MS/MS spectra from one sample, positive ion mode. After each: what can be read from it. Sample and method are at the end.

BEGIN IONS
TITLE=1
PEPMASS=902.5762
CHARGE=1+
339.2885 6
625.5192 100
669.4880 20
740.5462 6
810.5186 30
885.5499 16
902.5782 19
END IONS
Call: Level 3: PI 38:5 | C47H81O13P | [M+NH4]+. RT = 322 s.
Fragment ions: 902.5782 C47H85NO13P+ (precursor); 885.5499 C47H82O13P+ loss of NH3; 669.4880 C38H70O7P+; 339.2885 C21H39O3+

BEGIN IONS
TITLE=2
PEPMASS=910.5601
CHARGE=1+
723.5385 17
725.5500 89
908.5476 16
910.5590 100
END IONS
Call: [M+H]+ of PS 46:11, C52H80NO10P (rule-based lipid annotation). Only the total of carbons and double bonds is known. RT = 325 s

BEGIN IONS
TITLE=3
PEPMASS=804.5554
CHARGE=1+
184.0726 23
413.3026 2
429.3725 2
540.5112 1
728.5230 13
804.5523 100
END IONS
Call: Level 3: PC 38:7 | C46H78NO8P | [M+H]+. Only the total of carbons and double bonds is known. RT = 327 s.
Fragment ions: 804.5523 C46H79NO8P+ (precursor); 728.5230 C40H75NO8P+ loss of C6H4; 429.3725 C29H49O2+; 184.0726 C5H15NO4P+

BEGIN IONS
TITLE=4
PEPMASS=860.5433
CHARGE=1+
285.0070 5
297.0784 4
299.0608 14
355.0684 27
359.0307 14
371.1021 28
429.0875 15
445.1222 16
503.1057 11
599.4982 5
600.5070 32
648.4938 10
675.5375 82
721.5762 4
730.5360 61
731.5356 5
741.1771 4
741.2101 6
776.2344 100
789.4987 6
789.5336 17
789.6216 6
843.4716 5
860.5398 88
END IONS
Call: Level 3: PS 42:8 | C48H78NO10P | [M+H]+. RT = 330 s.
Fragment ions: 860.5398 C48H79NO10P+ (precursor); 731.5356 C44H76O6P+; 721.5762 C47H77O5+; 600.5070 C39H68O4+•; 429.0875 C25H18O5P+; 371.1021 C20H20O5P+; 359.0307 C17H12O7P+

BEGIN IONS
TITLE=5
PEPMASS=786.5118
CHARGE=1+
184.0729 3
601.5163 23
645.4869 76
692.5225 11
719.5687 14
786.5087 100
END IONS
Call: phosphatidylethanolamine; PE 40:9; C45H72NO8P; [M+H]+. RT = 331 s.
Fragment ions: 786.5087 C45H73NO8P+ (precursor); 692.5225 C44H70NO5+ loss of CH3O3P; 645.4869 C43H65O4+; 601.5163 C39H69O4+

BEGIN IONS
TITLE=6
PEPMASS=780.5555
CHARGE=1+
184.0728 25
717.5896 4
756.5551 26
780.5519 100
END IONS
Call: [M+H]+ of PC 36:5, C44H78NO8P (rule-based lipid annotation). RT = 339 s.
Fragment ions: 780.5519 C44H79NO8P+ (precursor); 184.0728 C5H15NO4P+

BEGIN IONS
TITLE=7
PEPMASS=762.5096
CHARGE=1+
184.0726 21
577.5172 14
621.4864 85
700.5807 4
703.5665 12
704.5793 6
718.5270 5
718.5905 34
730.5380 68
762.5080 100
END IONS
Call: The ion is C43H73NO8P+. Class: Glycerophospholipids. (p = 0.92). RT = 341 s.
Fragment ions: 762.5080 C43H73NO8P+ (precursor); 621.4864 C41H65O4+; 577.5172 C37H69O4+; 184.0726 C5H15NO4P+

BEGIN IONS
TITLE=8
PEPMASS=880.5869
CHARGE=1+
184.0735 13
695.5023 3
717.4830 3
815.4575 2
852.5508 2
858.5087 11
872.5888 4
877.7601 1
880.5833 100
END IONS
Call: [M+H]+ of PC 44:11, C52H82NO8P (rule-based lipid annotation). RT = 342 s.
Fragment ions: 880.5833 C52H83NO8P+ (precursor); 852.5508 C50H79NO8P+ loss of C2H4; 184.0735 C5H15NO4P+

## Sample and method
Run details: run type: pooled QC
Dataset: Metabolomics Workbench ST000682 - GNPS - Retinal tissue knockout to study efflux of cholesterol (AGCA1/G1 double KO - TY and LysM cre) - part II
